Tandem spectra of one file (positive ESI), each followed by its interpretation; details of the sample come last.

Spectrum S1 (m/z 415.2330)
79.0549/9 C6H7+
81.0706/10 C6H9+
83.0862/22 C6H11+
93.0704/6 C7H9+
95.0861/3
97.1017/84 C7H13+
98.1050/7
107.0859/21 C8H11+
109.1015/4
111.0809/4 C7H11O+
125.0963/100
126.0996/11
135.0805/9
143.1069/7 C8H15O2+
153.0911/9 C9H13O2+
167.0703/25 C9H11O3+
171.1015/13 C9H15O3+
173.0597/5 C11H9O2+
181.0496/14 C9H9O4+
189.1122/73 C9H17O4+
190.1156/8
191.0703/7 C11H11O3+
227.1278/40 C12H19O4+
228.1313/6
261.1302/6
387.1425/3
397.2219/10 C21H33O7+
415.2325/49 precursor
Composition C21H35O8+; not identified further. It comes off at 237 s.

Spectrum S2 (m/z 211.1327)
79.0548/28 C6H7+
81.0341/95 C5H5O+
81.0705/47 C6H9+
83.0497/36 C5H7O+
83.0861/65 C6H11+
85.0655/36 C5H9O+
91.0548/30 C7H7+
93.0703/34 C7H9+
95.0496/52 C6H7O+
95.0860/40 C7H11+
99.0445/59 C5H7O2+
105.0338/45 C7H5O+
105.0703/36 C8H9+
107.0859/37 C8H11+
109.0652/27 C7H9O+
109.1015/23 C8H13+
111.0807/28 C7H11O+
113.0600/25 C6H9O2+
119.0858/43 C9H11+
121.1014/27 C9H13+
133.1013/44
147.1169/35 C11H15+
149.0598/74 C9H9O2+
153.0910/44 C9H13O2+
157.1013/30 C12H13+
175.1116/46 C12H15O+
193.1223/100 C12H17O2+
211.1360/48
Composition C12H19O3+; not identified further. It comes off at 244 s.

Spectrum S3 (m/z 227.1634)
81.0705/46 C6H9+
83.0861/50 C6H11+
93.0704/31 C7H9+
95.0860/79 C7H11+
97.1016/30 C7H13+
99.0445/46 C5H7O2+
99.0809/18 C6H11O+
107.0859/34 C8H11+
109.1015/100 C8H13+
111.0819/20
121.1015/21 C9H13+
123.0808/47
123.1168/18 C9H15+
125.0964/33
127.1118/18 C8H15O+
133.1014/27
135.1170/18 C10H15+
149.1326/22 C11H17+
151.1117/36 C10H15O+
153.0909/16 C9H13O2+
165.1639/20 C12H21+
167.0703/31
167.1430/24 C11H19O+
173.1325/19 C13H17+
175.1482/22
189.1118/16
191.1431/24 C13H19O+
209.1534/50 C13H21O2+
Composition C13H23O3+; not identified further. It comes off at 232 s.

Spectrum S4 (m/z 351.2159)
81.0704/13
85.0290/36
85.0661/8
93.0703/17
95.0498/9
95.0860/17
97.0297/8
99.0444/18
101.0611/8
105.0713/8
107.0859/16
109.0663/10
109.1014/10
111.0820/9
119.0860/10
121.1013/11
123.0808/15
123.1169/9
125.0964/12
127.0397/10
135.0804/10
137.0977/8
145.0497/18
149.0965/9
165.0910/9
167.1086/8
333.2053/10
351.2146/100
Unassigned. It comes off at 253 s.

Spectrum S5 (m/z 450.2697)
79.0548/3
81.0705/4
83.0861/7 C6H11+
93.0704/3
97.1016/29 C7H13+
98.1049/2
99.0444/2
107.0859/10 C8H11+
109.1015/3
111.0808/2
125.0963/51
126.0995/5
135.0805/6
143.1066/4
153.0910/6 C9H13O2+
165.0909/2
171.1016/13 C9H15O3+
189.1121/60 C9H17O4+
190.1154/7
227.1277/79 C12H19O4+
228.1311/13
245.1382/100 C12H21O5+
246.1417/15
397.2220/15 C21H33O7+
398.2247/4
415.2325/35 C21H35O8+
416.2362/11
433.2584/2
Ion formula probably C21H40NO9+. It comes off at 237 s.

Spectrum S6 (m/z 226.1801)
79.0548/5 C6H7+
81.0705/24 C6H9+
83.0861/22 C6H11+
93.0704/11 C7H9+
95.0860/21 C7H11+
97.0652/7 C6H9O+
97.1016/16 C7H13+
100.0761/6 C5H10NO+
107.0859/18 C8H11+
109.1015/6 C8H13+
110.0969/4 C7H12N+
111.0807/7 C7H11O+
114.0916/5 C6H12NO+
121.1013/16 C9H13+
124.1122/7 C8H14N+
125.0962/5
131.0856/5 C10H11+
135.1169/5 C10H15+
138.1277/5 C9H16N+
163.1481/32 C12H19+
164.1515/5
173.1325/8 C13H17+
180.1746/63 C12H22N+
181.1586/11 C12H21O+
181.1778/10
198.1852/11
208.1694/8 C13H22NO+
226.1800/100 precursor
Level 3: related to the [M+H-H2O]+ ion of Brassylic acid, O=C(O)CCCCCCCCCCCC(=O)O, with +HN -O (-0.9840 Da). That gives C13H24NO2+. Likely change: O replaced by NH (such as acid to amide). Treat the relationship as a lead only. It comes off at 226 s.

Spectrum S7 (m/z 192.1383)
91.0547/4
93.0703/4 C7H9+
100.0762/6 C5H10NO+
105.0703/10 C8H9+
107.0859/4
109.0651/4
119.0494/100 C8H7O+
119.0857/3
120.0527/10
133.0649/13 C9H9O+
133.1012/6
135.0443/3
135.1169/8 C10H15+
147.1169/4
161.0597/18
175.1481/3
192.1383/91 precursor
Composition C12H18NO+; not identified further. It comes off at 234 s.

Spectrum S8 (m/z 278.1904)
81.0705/12 C6H9+
84.0814/7 C5H10N+
91.0547/32 C7H7+
93.0703/7 C7H9+
95.0505/4
95.0859/10 C7H11+
105.0702/31 C8H9+
107.0859/8 C8H11+
109.0652/6
109.1015/8 C8H13+
117.0701/25 C9H9+
119.0857/5 C9H11+
121.1018/6 C9H13+
123.0806/6
125.0976/4
135.1168/5 C10H15+
149.0233/13
151.1118/5
155.0854/7 C12H11+
159.1185/4
191.0859/10 C15H11+
205.1010/5 C16H13+
218.1123/6
219.0567/19
233.1326/40 C18H17+
234.1356/10
261.1844/5
278.1901/100 precursor
Composition C20H24N+; not identified further. Likely class: Dibenzocycloheptenes. It comes off at 252 s.

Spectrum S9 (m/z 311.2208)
81.0704/38 C6H9+
93.0704/32 C7H9+
95.0496/20 C6H7O+
95.0860/51 C7H11+
99.0445/22 C5H7O2+
99.0809/44 C6H11O+
105.0703/23 C8H9+
107.0858/45 C8H11+
109.1014/43 C8H13+
119.0858/24 C9H11+
121.1014/27 C9H13+
123.0806/35
125.0963/36
127.1119/27 C8H15O+
133.1013/22
135.1169/21 C10H15+
137.0961/27 C9H13O+
139.1118/39 C9H15O+
149.0961/21 C10H13O+
151.1118/37 C10H15O+
155.1067/39 C9H15O2+
165.1273/23 C11H17O+
193.1587/29 C13H21O+
211.1689/21 C13H23O2+
275.2049/49
293.2106/100 C18H29O3+
294.2137/30
311.2253/29 precursor
Composition C18H31O4+; not identified further. It comes off at 248 s.

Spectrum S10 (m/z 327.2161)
79.0551/13 C6H7+
81.0705/27 C6H9+
83.0861/14 C6H11+
89.0604/11
93.0705/20 C7H9+
95.0496/12 C6H7O+
95.0860/28 C7H11+
97.0652/12 C6H9O+
97.1016/15 C7H13+
99.0810/16 C6H11O+
107.0859/100 C8H11+
109.0651/12 C7H9O+
109.1015/21 C8H13+
119.0859/11 C9H11+
121.1014/26 C9H13+
123.0807/12
125.0963/26
137.0598/16 C8H9O2+
137.1324/29 C10H17+
139.1117/15 C9H15O+
149.0961/23 C10H13O+
163.0752/11 C10H11O2+
163.1118/12 C11H15O+
167.1066/82 C10H15O2+
168.1097/11
180.1387/12
291.2002/24
293.2157/21
C18H31O5+; most likely C18H30O5 as [M+H]+. No structure assigned. It comes off at 248 s.

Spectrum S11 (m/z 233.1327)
81.0712/3
91.0547/38 C7H7+
92.0588/2
95.0862/3 C7H11+
105.0703/24 C8H9+
106.0747/2
107.0859/3 C8H11+
117.0701/15 C9H9+
119.0861/3 C9H11+
129.0714/3
133.1028/2
135.0821/2
155.0875/6
159.1189/2
173.1348/2
175.0782/2
175.1116/4
178.0776/3
191.0855/12 C15H11+
192.0933/2
203.0880/2
204.0935/4
205.1012/11 C16H13+
206.1070/2
215.1467/2
218.1090/13 C17H14+•
219.1120/3
233.1325/100 precursor
Composition C18H17+; not identified further. It comes off at 228 s.

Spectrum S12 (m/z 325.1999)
81.0706/56 C6H9+
83.0498/35 C5H7O+
85.0290/32 C4H5O2+
93.0704/38 C7H9+
95.0496/32 C6H7O+
95.0860/60 C7H11+
97.0651/31 C6H9O+
99.0445/100 C5H7O2+
99.0809/38 C6H11O+
105.0702/28 C8H9+
107.0859/53 C8H11+
109.0652/38 C7H9O+
109.1016/40 C8H13+
121.1015/34 C9H13+
123.0807/51
123.1171/89 C9H15+
125.0962/43
133.1011/30
135.0805/34
137.0598/51 C8H9O2+
149.0963/29 C10H13O+
151.1120/28 C10H15O+
153.0908/30 C9H13O2+
165.0909/45 C10H13O2+
179.1068/28 C11H15O2+
291.1997/31
309.1752/32
325.2038/30 precursor
C18H29O5+; most likely C18H28O5 as [M+H]+. No structure assigned. It comes off at 234 s.

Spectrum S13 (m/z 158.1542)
97.0653/1
102.0917/35 C5H12NO+
103.0950/2
113.9640/1
116.1072/1
125.0028/1
128.9508/2
135.9454/1
146.9612/1
153.9560/1
158.1539/100 precursor
C9H20NO+; most likely C9H19NO as [M+H]+. No structure assigned. It comes off at 243 s.

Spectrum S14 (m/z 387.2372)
79.0548/20 C6H7+
81.0705/16 C6H9+
83.0498/5 C5H7O+
83.0861/31 C6H11+
93.0704/6 C7H9+
95.0860/5 C7H11+
97.1016/87 C7H13+
98.1050/7
99.0445/5 C5H7O2+
107.0859/29 C8H11+
125.0963/100
126.0996/9
135.0807/8
137.0598/8 C8H9O2+
137.1325/15 C10H17+
143.1068/13 C8H15O2+
153.0909/10 C9H13O2+
167.0704/6 C9H11O3+
171.1015/13 C9H15O3+
189.1121/69 C9H17O4+
190.1155/7
199.1328/7 C11H19O3+
227.1276/13 C12H19O4+
245.1380/7 C12H21O5+
300.1772/5
345.2122/6
369.2278/8 C20H33O6+
387.2375/54 precursor
Composition C20H35O7+; not identified further. It comes off at 227 s.

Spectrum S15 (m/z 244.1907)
81.0704/8 C6H9+
83.0861/7 C6H11+
93.0703/3
95.0859/7 C7H11+
97.0652/2
97.1016/6 C7H13+
107.0858/6 C8H11+
111.0806/3
121.1013/5 C9H13+
124.1122/2
125.0962/2
138.1276/2
163.1480/15 C12H19+
164.1514/2
173.1324/4 C13H17+
180.1745/27 C12H22N+
181.1585/7 C12H21O+
181.1777/4
198.1850/5 C12H24NO+
208.1693/5 C13H22NO+
226.1799/100 C13H24NO2+
227.1833/18
C13H26NO3+; most likely C13H25NO3 as [M+H]+. No structure assigned. Likely class: Fatty Acyls. It comes off at 226 s.
Possible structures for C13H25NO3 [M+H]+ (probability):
  13-amino-13-oxotridecanoic acid, NC(=O)CCCCCCCCCCCC(=O)O (in silico) 21%
  other 79%

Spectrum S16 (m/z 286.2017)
81.0704/10 C6H9+
83.0869/5
85.0291/6 C4H5O2+
85.0661/5
86.0970/38 C5H12N+
91.0556/5
93.0703/26 C7H9+
95.0506/5
95.0860/41 C7H11+
97.0662/4
97.1026/4
99.0445/6 C5H7O2+
99.0808/6 C6H11O+
101.0611/7
107.0860/7 C8H11+
109.1015/25 C8H13+
111.0807/9 C7H11O+
113.0612/5
119.0858/14 C9H11+
121.1026/5
123.1181/5
125.0963/7
132.1020/23 C6H14NO2+
137.0960/21 C9H13O+
155.1066/100 C9H15O2+
156.1100/12
175.0155/8
268.2312/7
Composition C15H28NO4+; not identified further. Likely class: Carboxylic acids and derivatives. It comes off at 249 s.

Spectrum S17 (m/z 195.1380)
81.0704/31 C6H9+
83.0860/18 C6H11+
85.0656/12 C5H9O+
89.0601/23
93.0703/36 C7H9+
95.0860/56 C7H11+
107.0859/37 C8H11+
109.0652/15 C7H9O+
109.1015/100 C8H13+
111.0808/37 C7H11O+
113.9640/27
119.0857/12 C9H11+
121.1014/18 C9H13+
123.1173/15 C9H15+
125.0961/27
131.9742/16
133.1012/17
135.0441/25
135.1169/18 C10H15+
137.0959/17 C9H13O+
139.0754/29 C8H11O2+
149.1326/51 C11H17+
151.1482/17 C11H19+
153.0915/12 C9H13O2+
159.1187/10
167.1432/43 C11H19O+
177.1271/11 C12H17O+
195.1406/33
Composition C12H19O2+; not identified further. It comes off at 254 s.

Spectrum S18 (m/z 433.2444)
79.0548/5 C6H7+
81.0705/5 C6H9+
83.0861/12 C6H11+
93.0704/4
97.1016/42 C7H13+
98.1049/3
107.0859/12 C8H11+
109.1015/3
111.0807/3
125.0963/64
126.0996/7
135.0805/7
143.1066/5 C8H15O2+
153.0910/6 C9H13O2+
171.1015/11 C9H15O3+
189.1121/62 C9H17O4+
190.1155/8
227.1277/100 C12H19O4+
228.1311/16
245.1382/41 C12H21O5+
246.1414/6
397.2221/17 C21H33O7+
398.2248/5
415.2325/41 C21H35O8+
416.2362/12
Ion formula probably C21H37O9+. It comes off at 244 s.

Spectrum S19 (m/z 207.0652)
84.9603/12
91.0548/11 C7H7+
93.0340/6 C6H5O+
93.0704/7 C7H9+
95.0497/5 C6H7O+
103.0546/5 C8H7+
105.0702/4 C8H9+
106.0417/12 C7H6O+•
119.0494/20 C8H7O+
121.0651/20 C8H9O+
123.0807/6
125.0599/5 C7H9O2+
136.0519/8 C8H8O2+•
143.9968/6
147.0440/25 C9H7O2+
149.0233/4 C8H5O3+
149.0598/29 C9H9O2+
149.0962/6
151.0753/17 C9H11O2+
153.0911/7
164.0468/24 C9H8O3+•
174.0314/5 C10H6O3+•
177.0547/13 C10H9O3+
179.0703/32 C10H11O3+
180.0736/5
181.0861/5
192.0417/12 C10H8O4+•
207.0652/100 precursor
Composition C11H11O4+; not identified further. It comes off at 239 s.

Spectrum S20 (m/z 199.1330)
79.0549/20 C6H7+
81.0705/13 C6H9+
83.0498/3
83.0861/38 C6H11+
84.0895/3
91.0547/3
93.0703/15 C7H9+
95.0496/3
95.0860/3
97.1017/100 C7H13+
98.1050/10
100.0762/2
102.0918/2
107.0859/43 C8H11+
108.0893/4
109.1015/4
111.0808/5 C7H11O+
117.0701/3
121.1013/2
125.0963/65
126.0996/7
128.9509/4
135.0805/16
140.0471/3
146.9616/3
153.0910/6 C9H13O2+
158.1540/20
159.1576/3
Composition C11H19O3+; not identified further. It comes off at 242 s.
Possible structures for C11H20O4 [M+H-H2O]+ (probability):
  azelaic acid monoethyl ester, CCOC(=O)CCCCCCCC(=O)O 30%
  other 70%

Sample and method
Listed for the study as a whole: Homo sapiens, environmental samples
Instrument: Orbitrap (Q-Exactive)
Preparation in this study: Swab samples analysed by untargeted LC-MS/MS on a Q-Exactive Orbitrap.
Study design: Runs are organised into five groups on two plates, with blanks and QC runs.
Sample: material: swab
